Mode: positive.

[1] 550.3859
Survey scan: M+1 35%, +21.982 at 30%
* m_z: 86.0968 | I: 3
* m_z: 184.0730 | I: 100 | ion: C5H15NO4P+
* m_z: 532.3720 | I: 2
* m_z: 550.3859 | I: 3 | ion: precursor
-> Lipid LPC 20:1 (C28H56NO7P, [M+H]+); chains and positions are not fixed. (p = 0.99). Elutes at 155 s. CE 25.

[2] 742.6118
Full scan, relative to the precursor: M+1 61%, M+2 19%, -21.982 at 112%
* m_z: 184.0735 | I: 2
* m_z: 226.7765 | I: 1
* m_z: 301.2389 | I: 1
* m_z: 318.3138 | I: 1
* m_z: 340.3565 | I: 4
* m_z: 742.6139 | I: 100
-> No annotation. Elutes at 155 s. CE 25.

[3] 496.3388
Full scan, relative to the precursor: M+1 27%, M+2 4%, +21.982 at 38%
* m_z: 86.0967 | I: 6 | ion: C5H12N+
* m_z: 104.1071 | I: 72 | ion: C5H14NO+
* m_z: 184.0729 | I: 100 | ion: C5H15NO4P+
* m_z: 258.1090 | I: 2
* m_z: 313.2725 | I: 3
* m_z: 478.3282 | I: 15 | ion: C24H49NO6P+ (loss of H2O)
* m_z: 496.3384 | I: 45 | ion: precursor
-> Lipid: LPC 16:0 (C24H50NO7P, [M+H]+). The spectrum gives chain length, not branching or attachment site. Elutes at 156 s. CE 25.

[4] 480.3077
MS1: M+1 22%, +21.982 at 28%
* m_z: 104.1070 | I: 2
* m_z: 155.0099 | I: 5 | ion: C3H8O5P+
* m_z: 216.0626 | I: 2
* m_z: 265.2521 | I: 4 | ion: C18H33O+
* m_z: 308.2931 | I: 7
* m_z: 339.2884 | I: 100 | ion: C21H39O3+
* m_z: 419.2549 | I: 2
* m_z: 439.1335 | I: 3
* m_z: 462.2942 | I: 3
-> Lipid: LPE 18:1 (C23H46NO7P, [M+H]+). The chain is known only by its carbons and double bonds. Elutes at 156 s. CE 25.

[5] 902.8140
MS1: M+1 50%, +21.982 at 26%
* m_z: 81.0701 | I: 9 | ion: C6H9+
* m_z: 83.0856 | I: 6 | ion: C6H11+
* m_z: 95.0856 | I: 11 | ion: C7H11+
* m_z: 109.1011 | I: 7 | ion: C8H13+
* m_z: 184.0727 | I: 49
* m_z: 265.2515 | I: 7
* m_z: 293.2103 | I: 6 | ion: C18H29O3+
* m_z: 575.4999 | I: 8
* m_z: 601.5206 | I: 19 | ion: C39H69O4+
* m_z: 602.5175 | I: 10 | ion: C38H68NO4+
* m_z: 603.5325 | I: 100
* m_z: 604.5334 | I: 6
* m_z: 605.5498 | I: 24 | ion: C39H73O4+
* m_z: 719.4771 | I: 6
-> triacylglycerol; TG 54:3; C57H104O6; [M+NH4]+. Elutes at 156 s. CE 25.

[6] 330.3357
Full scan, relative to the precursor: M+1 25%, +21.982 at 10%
* m_z: 106.0861 | I: 1
* m_z: 312.3257 | I: 2 | ion: C20H42NO+ (loss of H2O)
* m_z: 330.3356 | I: 100 | ion: precursor
-> Ion formula C20H44NO2+; adduct and structure open. (p = 1.00). Elutes at 156 s. CE 25.

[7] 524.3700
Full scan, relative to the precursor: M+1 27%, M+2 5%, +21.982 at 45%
* m_z: 86.0968 | I: 4
* m_z: 104.1071 | I: 34 | ion: C5H14NO+
* m_z: 184.0729 | I: 100 | ion: C5H15NO4P+
* m_z: 506.3590 | I: 7 | ion: C26H53NO6P+ (loss of H2O)
* m_z: 524.3698 | I: 22 | ion: precursor
-> Lipid: LPC 18:0 (C26H54NO7P, [M+H]+). Elutes at 157 s. CE 25.

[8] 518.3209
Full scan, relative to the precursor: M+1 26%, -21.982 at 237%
* m_z: 86.0968 | I: 10 | ion: C5H12N+
* m_z: 104.1071 | I: 77 | ion: C5H14NO+
* m_z: 146.9813 | I: 12 | ion: C2H5NaO4P+
* m_z: 313.2727 | I: 7 | ion: C19H37O3+
* m_z: 459.2468 | I: 100 | ion: C21H41NaO7P+ (loss of C3H9N)
* m_z: 518.3203 | I: 29 | ion: precursor
-> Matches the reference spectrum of LPC 16:0: C24H50NO7P, ion [M+Na]+. Branching and the place of the chain on the backbone are not determined. (lysophosphatidylcholine). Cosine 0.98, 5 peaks. Elutes at 157 s. CE 25.

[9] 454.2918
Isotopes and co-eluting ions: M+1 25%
* m_z: 155.0100 | I: 4 | ion: C3H8O5P+
* m_z: 282.2780 | I: 6
* m_z: 313.2726 | I: 100
* m_z: 393.2382 | I: 4
-> Fragments are those of a lysophosphatidylethanolamine. Mass fits LPE 16:0, C21H44NO7P, as [M+H]+. Branching and the place of the chain on the backbone are not determined. Elutes at 157 s. CE 25.

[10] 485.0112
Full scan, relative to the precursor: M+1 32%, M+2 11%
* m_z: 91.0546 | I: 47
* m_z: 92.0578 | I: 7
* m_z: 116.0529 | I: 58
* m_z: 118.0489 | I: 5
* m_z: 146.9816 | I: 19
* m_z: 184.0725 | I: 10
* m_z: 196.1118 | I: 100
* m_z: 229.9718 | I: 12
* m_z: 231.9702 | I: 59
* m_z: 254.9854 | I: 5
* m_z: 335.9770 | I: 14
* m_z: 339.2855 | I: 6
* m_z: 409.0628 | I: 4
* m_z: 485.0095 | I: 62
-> Unassigned. Elutes at 158 s. CE 25.

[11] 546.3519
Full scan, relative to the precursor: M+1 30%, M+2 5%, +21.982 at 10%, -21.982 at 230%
* m_z: 86.0968 | I: 11 | ion: C5H12N+
* m_z: 104.1071 | I: 71 | ion: C5H14NO+
* m_z: 146.9814 | I: 17 | ion: C2H5NaO4P+
* m_z: 184.0729 | I: 2
* m_z: 341.3041 | I: 10 | ion: C21H41O3+
* m_z: 487.2782 | I: 100 | ion: C23H45NaO7P+ (loss of C3H9N)
* m_z: 546.3516 | I: 33 | ion: precursor
-> [M+Na]+ of LPC 18:0, C26H54NO7P; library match, given at the level the spectrum supports. Compound class: lysophosphatidylcholine. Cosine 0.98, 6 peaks. Elutes at 158 s. CE 25.

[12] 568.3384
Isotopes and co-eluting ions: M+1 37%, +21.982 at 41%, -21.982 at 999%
* m_z: 86.0969 | I: 4 | ion: C5H12N+
* m_z: 104.1072 | I: 9 | ion: C5H14NO+
* m_z: 184.0730 | I: 100 | ion: C5H15NO4P+
* m_z: 568.3376 | I: 6 | ion: precursor
-> Level 3: LPC 22:6 | C30H50NO7P | [M+H]+. Elutes at 158 s. CE 25.

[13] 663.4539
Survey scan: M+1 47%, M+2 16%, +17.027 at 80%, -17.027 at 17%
* m_z: 184.0732 | I: 5
* m_z: 341.3048 | I: 2
* m_z: 342.3072 | I: 2
* m_z: 383.1389 | I: 3
* m_z: 439.2022 | I: 21 | ion: C26H32O4P+
* m_z: 495.2650 | I: 100 | ion: C30H40O4P+
* m_z: 551.3273 | I: 71 | ion: C34H48O4P+
* m_z: 607.3903 | I: 38 | ion: C38H56O4P+ (loss of C4H8)
* m_z: 663.4555 | I: 13 | ion: precursor
-> Neutral formula C42H63O4P ([M+H]+); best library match Tris(2,4-di-tert-butylphenyl)phosphate, SMILES CC(C)(C)c1ccc(OP(=O)(Oc2ccc(C(C)(C)C)cc2C(C)(C)C)Oc2ccc(C(C)(C)C)cc2C(C)(C)C)c(C(C)(C)C)c1. (Organic phosphoric acids and derivatives). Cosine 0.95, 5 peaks. Elutes at 159 s. CE 25.

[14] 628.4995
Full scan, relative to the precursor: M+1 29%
* m_z: 87.0448 | I: 6 | ion: C4H7O2+
* m_z: 89.0601 | I: 95 | ion: C4H9O2+
* m_z: 104.1071 | I: 31
* m_z: 110.9600 | I: 5
* m_z: 133.0856 | I: 100 | ion: C6H13O3+
* m_z: 177.1116 | I: 35 | ion: C8H17O4+
* m_z: 227.7483 | I: 7
* m_z: 231.1075 | I: 5
* m_z: 264.2680 | I: 7 | ion: C18H34N+
* m_z: 265.1612 | I: 5
* m_z: 301.2318 | I: 8
* m_z: 415.2513 | I: 35
* m_z: 524.3729 | I: 5
* m_z: 582.2985 | I: 5
-> Ion formula C32H70NO10+; adduct and structure open. Class: Organooxygen compounds. (p = 0.96). Elutes at 159 s. CE 25.

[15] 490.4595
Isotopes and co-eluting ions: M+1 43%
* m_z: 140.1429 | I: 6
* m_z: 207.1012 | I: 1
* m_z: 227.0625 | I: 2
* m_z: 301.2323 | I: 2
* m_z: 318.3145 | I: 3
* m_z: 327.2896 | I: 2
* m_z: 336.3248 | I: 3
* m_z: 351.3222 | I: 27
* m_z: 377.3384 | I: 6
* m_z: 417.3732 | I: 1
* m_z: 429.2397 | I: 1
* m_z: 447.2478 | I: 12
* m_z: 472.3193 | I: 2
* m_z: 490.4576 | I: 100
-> No annotation. Elutes at 159 s. CE 25.

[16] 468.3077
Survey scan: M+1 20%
* m_z: 89.0599 | I: 3
* m_z: 133.0856 | I: 4
* m_z: 155.0100 | I: 6 | ion: C3H8O5P+
* m_z: 184.0725 | I: 4
* m_z: 216.0620 | I: 3
* m_z: 228.8101 | I: 2
* m_z: 283.1740 | I: 3
* m_z: 296.2956 | I: 7 | ion: C19H38NO+
* m_z: 327.2885 | I: 100 | ion: C20H39O3+
* m_z: 407.2540 | I: 4
* m_z: 450.2959 | I: 2
* m_z: 468.3063 | I: 4 | ion: precursor
-> [M+H]+ of LPE 17:0, C22H46NO7P (rule-based lipid annotation). Branching and the place of the chain on the backbone are not determined. Elutes at 159 s. CE 25.

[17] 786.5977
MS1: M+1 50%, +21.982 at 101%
* m_z: 86.0967 | I: 4
* m_z: 104.1070 | I: 2
* m_z: 124.9997 | I: 2
* m_z: 184.0729 | I: 100 | ion: C5H15NO4P+
-> Fragments are those of a phosphatidylcholine. Mass fits PC 36:2, C44H84NO8P, as [M+H]+. Sum composition; the individual chains are not resolved. Elutes at 160 s. CE 25.

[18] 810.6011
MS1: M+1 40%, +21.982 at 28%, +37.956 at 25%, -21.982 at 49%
* m_z: 86.0967 | I: 4 | ion: C5H12N+
* m_z: 104.1070 | I: 3
* m_z: 124.9998 | I: 2
* m_z: 184.0730 | I: 100 | ion: C5H15NO4P+
* m_z: 810.6005 | I: 6 | ion: precursor
-> PC 38:4, C46H84NO8P, [M+H]+; phosphatidylcholine by its class-specific fragments. Elutes at 160 s. CE 25.

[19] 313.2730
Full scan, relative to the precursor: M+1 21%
* m_z: 81.0704 | I: 7 | ion: C6H9+
* m_z: 83.0857 | I: 5 | ion: C6H11+
* m_z: 85.1016 | I: 9 | ion: C6H13+
* m_z: 95.0858 | I: 10 | ion: C7H11+
* m_z: 97.1012 | I: 5 | ion: C7H13+
* m_z: 109.1011 | I: 7 | ion: C8H13+
* m_z: 121.1014 | I: 2 | ion: C9H13+
* m_z: 123.1167 | I: 4 | ion: C9H15+
* m_z: 137.1322 | I: 3 | ion: C10H17+
* m_z: 217.1946 | I: 2 | ion: C16H25+ (loss of C3H12O3)
* m_z: 239.2347 | I: 3
* m_z: 257.2446 | I: 3
* m_z: 301.2349 | I: 5
* m_z: 313.2730 | I: 100 | ion: precursor
-> Ion formula C19H37O3+; adduct and structure open. Class: Glycerolipids. (p = 1.00). Elutes at 160 s. CE 25.

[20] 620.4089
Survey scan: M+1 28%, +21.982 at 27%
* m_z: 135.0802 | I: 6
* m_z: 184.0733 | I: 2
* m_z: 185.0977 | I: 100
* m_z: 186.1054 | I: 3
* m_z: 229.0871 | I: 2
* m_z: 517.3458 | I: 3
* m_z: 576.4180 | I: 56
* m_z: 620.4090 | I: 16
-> No confident match or formula. Elutes at 161 s. CE 25.

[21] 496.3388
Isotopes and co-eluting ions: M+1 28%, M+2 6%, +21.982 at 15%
* m_z: 86.0968 | I: 6 | ion: C5H12N+
* m_z: 104.1071 | I: 74 | ion: C5H14NO+
* m_z: 184.0729 | I: 100 | ion: C5H15NO4P+
* m_z: 258.1082 | I: 2
* m_z: 313.2723 | I: 3
* m_z: 478.3282 | I: 13 | ion: C24H49NO6P+ (loss of H2O)
* m_z: 496.3381 | I: 39 | ion: precursor
-> Fragments are those of a lysophosphatidylcholine. Mass fits LPC 16:0, C24H50NO7P, as [M+H]+. Elutes at 162 s. CE 25.

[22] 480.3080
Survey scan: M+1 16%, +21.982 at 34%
* m_z: 155.0106 | I: 4 | ion: C3H8O5P+
* m_z: 216.0623 | I: 2
* m_z: 265.2517 | I: 3
* m_z: 308.2934 | I: 7
* m_z: 339.2884 | I: 100 | ion: C21H39O3+
* m_z: 419.2531 | I: 2
* m_z: 439.1321 | I: 3
* m_z: 462.2970 | I: 3
-> LPE 18:1, C23H46NO7P, [M+H]+; lysophosphatidylethanolamine by its class-specific fragments. Double-bond position and branching are not determined. Elutes at 163 s. CE 25.

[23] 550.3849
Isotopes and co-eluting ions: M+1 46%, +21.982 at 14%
* m_z: 86.0968 | I: 6 | ion: C5H12N+
* m_z: 104.1071 | I: 37 | ion: C5H14NO+
* m_z: 184.0729 | I: 100 | ion: C5H15NO4P+
* m_z: 284.1056 | I: 6 | ion: C13H19NO4P+
* m_z: 491.2917 | I: 2
* m_z: 532.3746 | I: 7 | ion: C28H55NO6P+ (loss of H2O)
* m_z: 550.3816 | I: 29 | ion: precursor
-> Lipid: LPC 20:1 (C28H56NO7P, [M+H]+). Elutes at 164 s. CE 25.

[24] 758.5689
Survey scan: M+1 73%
* m_z: 86.0967 | I: 4
* m_z: 184.0729 | I: 100 | ion: C5H15NO4P+
* m_z: 758.5719 | I: 4 | ion: precursor
-> phosphatidylcholine; PC 34:2; C42H80NO8P; [M+H]+. Elutes at 164 s. CE 25.

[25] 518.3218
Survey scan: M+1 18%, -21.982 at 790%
* m_z: 86.0968 | I: 10 | ion: C5H12N+
* m_z: 104.1071 | I: 78 | ion: C5H14NO+
* m_z: 146.9813 | I: 12 | ion: C2H5NaO4P+
* m_z: 184.0731 | I: 6
* m_z: 313.2726 | I: 7
* m_z: 459.2468 | I: 100 | ion: C21H41NaO7P+ (loss of C3H9N)
* m_z: 518.3199 | I: 28 | ion: precursor
-> LPC 16:0, C24H50NO7P, [M+Na]+ (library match). Belongs to lysophosphatidylcholine. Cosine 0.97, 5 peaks. Elutes at 164 s. CE 25.

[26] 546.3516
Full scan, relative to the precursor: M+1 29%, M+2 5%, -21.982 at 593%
* m_z: 86.0968 | I: 9 | ion: C5H12N+
* m_z: 104.1071 | I: 75 | ion: C5H14NO+
* m_z: 146.9814 | I: 11 | ion: C2H5NaO4P+
* m_z: 341.3043 | I: 6 | ion: C21H41O3+
* m_z: 487.2782 | I: 100 | ion: C23H45NaO7P+ (loss of C3H9N)
* m_z: 546.3515 | I: 31 | ion: precursor
-> LPC 18:0, C26H54NO7P, [M+Na]+ (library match). Compound class: lysophosphatidylcholine. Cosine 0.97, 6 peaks. Elutes at 165 s. CE 25.

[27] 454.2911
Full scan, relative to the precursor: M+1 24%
* m_z: 85.0288 | I: 23 | ion: C4H5O2+
* m_z: 155.0098 | I: 4 | ion: C3H8O5P+
* m_z: 216.0619 | I: 3
* m_z: 239.2364 | I: 2
* m_z: 282.2783 | I: 7 | ion: C18H36NO+
* m_z: 313.2728 | I: 100 | ion: C19H37O3+
* m_z: 393.2393 | I: 5 | ion: C19H38O6P+ (loss of C2H7NO)
-> LPE 16:0, C21H44NO7P, [M+H]+; lysophosphatidylethanolamine by its class-specific fragments. Elutes at 165 s. CE 25.

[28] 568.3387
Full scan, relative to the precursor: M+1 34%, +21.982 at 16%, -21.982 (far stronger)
* m_z: 86.0968 | I: 4 | ion: C5H12N+
* m_z: 104.1072 | I: 9 | ion: C5H14NO+
* m_z: 184.0729 | I: 100 | ion: C5H15NO4P+
* m_z: 550.3281 | I: 2
* m_z: 568.3380 | I: 5 | ion: precursor
-> Lipid: LPC 22:6 (C30H50NO7P, [M+H]+). The chain is known only by its carbons and double bonds. Elutes at 165 s. CE 25.

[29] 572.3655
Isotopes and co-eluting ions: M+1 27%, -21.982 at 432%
* m_z: 86.0968 | I: 10 | ion: C5H12N+
* m_z: 104.1072 | I: 74 | ion: C5H14NO+
* m_z: 146.9815 | I: 16 | ion: C2H5NaO4P+
* m_z: 184.0728 | I: 4
* m_z: 367.3195 | I: 7
* m_z: 513.2939 | I: 100 | ion: C25H47NaO7P+ (loss of C3H9N)
* m_z: 572.3671 | I: 30 | ion: precursor
-> Ion C28H56NNaO7P+, likely [M+Na]+ of C28H56NO7P; structure open. Class: Glycerophospholipids. (p = 0.97). Elutes at 167 s. CE 25.

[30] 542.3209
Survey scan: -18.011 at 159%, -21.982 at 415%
* m_z: 86.0968 | I: 16 | ion: C5H12N+
* m_z: 104.1072 | I: 23 | ion: C5H14NO+
* m_z: 146.9814 | I: 79 | ion: C2H5NaO4P+
* m_z: 184.0726 | I: 3
* m_z: 337.2729 | I: 32
* m_z: 359.2542 | I: 8
* m_z: 483.2471 | I: 100 | ion: C23H41NaO7P+ (loss of C3H9N)
* m_z: 524.3571 | I: 2
* m_z: 542.3223 | I: 47 | ion: precursor
-> Ion C26H50NNaO7P+, likely [M+Na]+ of C26H50NO7P; structure open. Class: Glycerophospholipids. (p = 0.97). Elutes at 167 s. CE 25.

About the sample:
Organism: Mus musculus
Acquired on: Thermo Q Exactive Plus Orbitrap
Run details: treatment: 24 h fasting, no NAC; genotype: wild type; method: positive mode, reversed phase C18; material: liver; chromatography: Reversed phase; ACQUITY UPLC CSH C18 (100 x 2.1mm,1.7um)
Project: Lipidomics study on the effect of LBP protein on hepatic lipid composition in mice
